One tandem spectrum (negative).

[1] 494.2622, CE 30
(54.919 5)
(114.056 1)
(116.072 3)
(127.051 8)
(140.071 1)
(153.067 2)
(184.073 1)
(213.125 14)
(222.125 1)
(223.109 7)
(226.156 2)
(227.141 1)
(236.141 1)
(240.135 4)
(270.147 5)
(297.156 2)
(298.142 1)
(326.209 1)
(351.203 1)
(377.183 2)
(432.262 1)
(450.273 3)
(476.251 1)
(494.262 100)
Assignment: Ion formula C23H36N5O7-; adduct and structure open. Retention 3.8 min.
Assigned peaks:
- m/z 114.056 C5H8NO2-
- m/z 116.072 C5H10NO2-
- m/z 127.051 C5H7N2O2-
- m/z 140.071 C7H10NO2-
- m/z 153.067 C7H9N2O2-
- m/z 184.073 C7H10N3O3-
- m/z 213.125 C10H17N2O3-
- m/z 222.125 C11H16N3O2-
- m/z 223.109 C11H15N2O3-
- m/z 226.156 C11H20N3O2-
- m/z 227.141 C11H19N2O3-
- m/z 236.141 C12H18N3O2-
- m/z 240.135 C11H18N3O3-
- m/z 270.147 C12H20N3O4-
- m/z 297.156 C13H21N4O4- (C10H15NO3 lost)
- m/z 351.203 C17H27N4O4- (C6H9NO3 lost)
- m/z 377.183 C18H25N4O5- (C5H11NO2 lost)
- m/z 432.262 C22H34N5O4- (CH2O3 lost)
- m/z 450.273 C22H36N5O5- (CO2 lost)
- m/z 476.251 C23H34N5O6- (H2O lost)
- m/z 494.262 C23H36N5O7- (precursor)

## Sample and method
Sample origin: Lacticaseibacillus casei
Mass spectrometer: Thermo Orbitrap Exploris 120
Method: negative ion mode, reversed phase
Genotype: evolved strain
Time: 2 hours
Material: bacterial cells
Medium: MRS
Treatment: hydrogen peroxide oxidative stress
Dose: 1.5 mM
Study: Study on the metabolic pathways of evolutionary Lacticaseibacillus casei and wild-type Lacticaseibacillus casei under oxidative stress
